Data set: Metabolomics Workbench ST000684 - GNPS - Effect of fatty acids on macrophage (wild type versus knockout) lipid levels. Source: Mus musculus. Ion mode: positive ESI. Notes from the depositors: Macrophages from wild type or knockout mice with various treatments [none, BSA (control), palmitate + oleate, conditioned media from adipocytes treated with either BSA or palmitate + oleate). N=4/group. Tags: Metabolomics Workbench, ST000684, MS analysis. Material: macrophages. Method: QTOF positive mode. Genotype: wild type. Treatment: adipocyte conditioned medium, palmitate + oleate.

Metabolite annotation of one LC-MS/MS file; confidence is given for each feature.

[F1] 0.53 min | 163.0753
strong (>30%): 77.041 105.034 [C7H5O+] 163.074 [C10H11O2+ precursor]
medium (5-30%): 115.057 117.067 135.081 [C9H11O+] 145.067
weak (<5%): 51.025
ID: The ion is C10H11O2+. Possibly formed in the source.

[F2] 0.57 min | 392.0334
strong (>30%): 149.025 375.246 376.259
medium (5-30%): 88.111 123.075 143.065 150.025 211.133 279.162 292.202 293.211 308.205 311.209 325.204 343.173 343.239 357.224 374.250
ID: Unknown.

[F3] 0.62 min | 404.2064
strong (>30%): 105.070 [C8H9+] 121.065 [C8H9O+] 387.181 [C22H27O6+] 404.209 [C22H30NO6+ precursor]
medium (5-30%): 129.054 [C6H9O3+] 147.065 [C6H11O4+] 267.123 [C14H19O5+] 369.172
weak (<5%): 93.070 [C7H9+] 281.103 [C14H17O6+]
ID: C22H30NO6+; most likely C22H26O6 as [M+NH4]+. No structure assigned.
Chance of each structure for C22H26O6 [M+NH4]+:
Cc1ccc(C2OC3COC(c4ccc(C)cc4)OC3C(C(O)CO)O2)cc1 0.47
Cc1cccc(C2OC3COC(c4cccc(C)c4)OC3C(C(O)CO)O2)c1 0.06
Cc1ccccc1C1OC2COC(c3ccccc3C)OC2C(C(O)CO)O1 0.05
Cc1ccc(C2OCC(C3OC(c4ccc(C)cc4)OC3C(O)CO)O2)cc1 0.04
other 0.38

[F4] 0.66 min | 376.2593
strong (>30%): 376.259 [C21H34N3O3+ precursor]
medium (5-30%): 209.128 [C11H17N2O2+] 275.176 [C16H23N2O2+] 292.203 [C16H26N3O2+] 293.186 [C16H25N2O3+] 302.187 [C17H24N3O2+]
weak (<5%): 57.073 125.071 [C6H9N2O+] 126.055 [C6H8NO2+] 191.117 [C11H15N2O+] 208.144 [C11H18N3O+] 210.112 [C11H16NO3+] 218.129 [C12H16N3O+] 219.112 [C12H15N2O2+] 358.250 [C21H32N3O2+]
ID: The ion is C21H34N3O3+.

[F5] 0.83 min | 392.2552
strong (>30%): 308.198 [C16H26N3O3+] 374.246 [C21H32N3O3+] 392.257 [C21H34N3O4+ precursor]
medium (5-30%): 207.113 [C11H15N2O2+] 224.140 [C11H18N3O2+]
weak (<5%): 57.072 149.022 256.264 376.266
ID: The ion is C21H34N3O4+.

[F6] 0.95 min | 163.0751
strong (>30%): 77.039 [C6H5+] 105.033 [C7H5O+] 163.075 [C10H11O2+ precursor]
medium (5-30%): 102.969
ID: The ion is C10H11O2+.
Chance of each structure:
Allyl benzoate, C=CCOC(=O)c1ccccc1 as [M+H]+ 0.32
Benzoylacetone, CC(=O)CC(=O)c1ccccc1 as [M+H]+ 0.07
cyclopropyl benzoate, O=C(OC1CC1)c1ccccc1 as [M+H]+ 0.04
3-hydroxypropyl benzoate, O=C(OCCCO)c1ccccc1 as [M+H-H2O]+ 0.03
2-hydroxypropyl benzoate, CC(O)COC(=O)c1ccccc1 as [M+H-H2O]+ 0.03
other 0.51

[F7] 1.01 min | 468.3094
strong (>30%): 184.073 [C5H15NO4P+] 468.307 [C22H47NO7P+ precursor]
medium (5-30%): 283.177 450.298 [C22H45NO6P+] 451.358
weak (<5%): 104.106 [C5H14NO+] 177.112 [C8H17O4+] 274.273 [C16H36NO2+] 433.333
ID: lysophosphatidylcholine; LPC 14:0; C22H46NO7P; [M+H]+. Branching and the place of the chain on the backbone are not determined.

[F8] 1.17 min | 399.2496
strong (>30%): 399.252 [C18H40O7P+ precursor]
medium (5-30%): 199.073 [C6H16O5P+] 299.163 [C12H28O6P+]
weak (<5%): 57.074 101.097 143.011 [C2H8O5P+] 338.968 381.317
ID: Neutral formula C18H39O7P ([M+H]+); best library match Tri(butoxyethyl)phosphate, SMILES CCCCOCCOP(=O)(OCCOCCCC)OCCOCCCC. Alternative with the same formula: CCCCOC(C)OP(=O)(OC(C)OCCCC)OC(C)OCCCC.

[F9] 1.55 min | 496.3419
strong (>30%): 184.073 [C5H15NO4P+] 496.339 [C24H51NO7P+ precursor]
medium (5-30%): 104.107 [C5H14NO+] 478.330 [C24H49NO6P+]
weak (<5%): 86.097 [C5H12N+] 124.999 [C2H6O4P+] 313.275 [C19H37O3+]
ID: lysophosphatidylcholine; LPC 16:0; C24H50NO7P; [M+H]+. Branching and the place of the chain on the backbone are not determined.

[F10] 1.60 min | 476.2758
strong (>30%): 433.232 [C19H39NaO7P+] 476.276 [C21H44NNaO7P+ precursor]
medium (5-30%): 313.275 [C19H37O3+] 415.223 [C19H37NaO6P+]
weak (<5%): 441.321
ID: [M+Na]+ of LPE 16:0, C21H44NO7P; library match, given at the level the spectrum supports. Branching and the place of the chain on the backbone are not determined.

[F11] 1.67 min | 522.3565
strong (>30%): 184.073 [C5H15NO4P+] 522.356 [C26H53NO7P+ precursor]
medium (5-30%): 504.346 [C26H51NO6P+]
weak (<5%): 104.107 [C5H14NO+] 125.000 [C2H6O4P+]
ID: Lipid: LPC 18:1 (C26H52NO7P, [M+H]+).

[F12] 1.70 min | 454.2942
strong (>30%): 313.274 [C19H37O3+] 436.284 [C21H43NO6P+] 454.294 [C21H45NO7P+ precursor]
medium (5-30%): 282.279 [C18H36NO+] 393.242 [C19H38O6P+]
ID: Fragments are those of a lysophosphatidylethanolamine. Mass fits LPE 16:0, C21H44NO7P, as [M+H]+. The spectrum gives chain length, not branching or attachment site.

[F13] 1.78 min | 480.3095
strong (>30%): 339.290 [C21H39O3+] 480.311 [C23H47NO7P+ precursor]
medium (5-30%): 462.296 [C23H45NO6P+]
weak (<5%): 308.295 [C20H38NO+]
ID: Lipid: LPE 18:1 (C23H46NO7P, [M+H]+). The chain is known only by its carbons and double bonds.

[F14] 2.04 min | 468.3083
strong (>30%): 327.291 [C20H39O3+] 468.307 [C22H47NO7P+ precursor]
medium (5-30%): 283.176 450.300 [C22H45NO6P+] 451.365
weak (<5%): 133.086 [C6H13O3+] 296.296 [C19H38NO+] 407.261
ID: Level 3: LPE 17:0 | C22H46NO7P | [M+H]+.

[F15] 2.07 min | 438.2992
strong (>30%): 438.298 [C21H45NO6P+ precursor]
medium (5-30%): 266.285 [C18H36N+] 284.294 [C18H38NO+] 420.287 [C21H43NO5P+]
weak (<5%): 239.150 364.261 [C18H39NO4P+] 395.256 421.352
ID: LPE O-16:1, C21H44NO6P, [M+H]+ (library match).

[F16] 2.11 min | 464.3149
strong (>30%): 464.315 [C23H47NO6P+ precursor]
medium (5-30%): 292.301 [C20H38N+] 303.232 [C20H31O2+] 310.310 [C20H40NO+] 446.304 [C23H45NO5P+]
weak (<5%): 321.246 390.276 [C20H41NO4P+] 447.312
ID: Lipid LPE O-18:2 (C23H46NO6P, [M+H]+); chains and positions are not fixed.

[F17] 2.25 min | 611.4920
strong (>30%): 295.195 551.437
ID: No confident match or formula.

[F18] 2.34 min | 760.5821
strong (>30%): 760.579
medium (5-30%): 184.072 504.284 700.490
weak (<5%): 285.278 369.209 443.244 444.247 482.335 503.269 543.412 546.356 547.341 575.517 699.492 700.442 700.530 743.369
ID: Unassigned.

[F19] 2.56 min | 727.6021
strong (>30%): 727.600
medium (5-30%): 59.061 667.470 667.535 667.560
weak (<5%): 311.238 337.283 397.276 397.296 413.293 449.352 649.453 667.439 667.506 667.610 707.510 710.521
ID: Not annotated.

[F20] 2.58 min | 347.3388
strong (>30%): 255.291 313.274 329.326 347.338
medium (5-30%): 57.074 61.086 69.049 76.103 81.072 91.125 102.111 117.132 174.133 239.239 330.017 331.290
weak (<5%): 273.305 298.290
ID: Unassigned.

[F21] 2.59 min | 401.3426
strong (>30%): 383.329 [C27H43O+] 401.341 [C27H45O2+ precursor]
medium (5-30%): 255.210 [C19H27+] 273.220 [C19H29O+] 312.296 334.291 341.102 366.337 384.323
weak (<5%): 88.113 161.129 213.165 271.238 273.233 334.276 352.297 365.321 [C27H41+] 384.342
ID: C27H45O2+; most likely C27H44O2 as [M+H]+. No structure assigned.
Chance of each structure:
alfacalcidol, C=C1C(=CC=C2CCCC3(C)C2CCC3C(C)CCCC(C)C)CC(O)CC1O as [M+H]+ 0.35
20,22-dihydroxycholesterol, CC(C)CCC(O)C(C)(O)C1CCC2C3CC=C4CC(O)CCC4(C)C3CCC21C as [M+H-H2O]+ 0.09
CC(C)CCCC(C)C1CCC2=C3C(=O)CC4CC(O)CCC4(C)C3CCC21C as [M+H]+ 0.07
cholesta-5,7-dien-3beta,24S-diol, CC(C)C(O)CCC(C)C1CCC2C3=CC=C4CC(O)CCC4(C)C3CCC21C as [M+H]+ 0.07
cholesta-5,7-dien-3beta,25-diol, CC(CCCC(C)(C)O)C1CCC2C3=CC=C4CC(O)CCC4(C)C3CCC21C as [M+H]+ 0.06
other 0.36

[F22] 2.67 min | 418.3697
strong (>30%): 383.332 [C27H43O+] 401.308
medium (5-30%): 88.114 135.121 161.134 175.148 [C13H19+] 337.279 354.329 355.341 365.319 [C27H41+] 377.127 400.317 400.336 400.364
weak (<5%): 121.100 [C9H13+] 147.122 243.209 365.284
ID: The ion is C27H48NO2+.

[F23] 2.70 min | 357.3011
strong (>30%): 247.242 [C18H31+] 265.253 [C18H33O+] 339.290 [C21H39O3+] 357.301 [C21H41O4+ precursor]
medium (5-30%): 95.086 [C7H11+] 121.101 [C9H13+] 135.116 [C10H15+] 149.131 283.263 [C18H35O2+]
weak (<5%): 69.071 81.070 [C6H9+] 83.086 [C6H11+] 109.101 [C8H13+]
ID: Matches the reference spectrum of MG 18:1: C21H40O4, ion [M+H]+. Double-bond position and branching are not determined.

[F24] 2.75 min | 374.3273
strong (>30%): 247.242 [C18H31+] 265.252 [C18H33O+] 339.290 [C21H39O3+] 357.300 [C21H41O4+]
medium (5-30%): 81.071 95.086 [C7H11+] 109.101 [C8H13+] 121.101 [C9H13+] 135.116 [C10H15+] 149.132 [C11H17+] 283.263 [C18H35O2+] 374.327 [C21H44NO4+ precursor]
weak (<5%): 69.072 83.087 97.102 [C7H13+] 163.147 [C12H19+]
ID: Lipid MG 18:1 (C21H40O4, [M+NH4]+); chains and positions are not fixed.

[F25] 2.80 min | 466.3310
strong (>30%): 294.315 [C20H40N+] 466.329 [C23H49NO6P+ precursor]
medium (5-30%): 312.327 [C20H42NO+] 448.319 [C23H47NO5P+]
weak (<5%): 392.293 [C20H43NO4P+] 423.288 [C21H44O6P+]
ID: C23H49NO6P+; most likely C23H48NO6P as [M+H]+. No structure assigned. Class: Glycerophospholipids.

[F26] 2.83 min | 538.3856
strong (>30%): 538.388 [C27H57NO7P+ precursor]
medium (5-30%): 184.072 [C9H12O4+•] 404.217 478.253
weak (<5%): 104.108 213.006 281.050 283.266 341.298 380.282 477.254 478.316 480.269 497.276 520.359 520.386 521.432
ID: Level 3: LPC 19:0 | C27H56NO7P | [M+H]+. The spectrum gives chain length, not branching or attachment site.

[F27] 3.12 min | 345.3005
strong (>30%): 327.290 [C20H39O3+] 345.300 [C20H41O4+ precursor]
medium (5-30%): 253.253 [C17H33O+] 271.264 [C17H35O2+]
weak (<5%): 57.072 285.167 328.083
ID: The ion is C20H41O4+.

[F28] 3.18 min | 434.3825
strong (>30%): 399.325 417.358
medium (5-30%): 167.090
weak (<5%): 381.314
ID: No annotation.

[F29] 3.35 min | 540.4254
strong (>30%): 253.107 [C13H17O5+] 523.400 [C31H55O6+] 540.429 [C31H58NO6+ precursor]
medium (5-30%): 165.090 [C10H13O2+] 191.107 [C12H15O2+] 207.102 [C12H15O3+] 211.096 [C11H15O4+] 235.097 [C13H15O4+] 271.116 [C13H19O6+]
weak (<5%): 189.091 [C12H13O2+] 193.086 [C11H13O3+] 209.118 [C12H17O3+] 217.082 505.381
ID: Tentative composition C31H58NO6+.
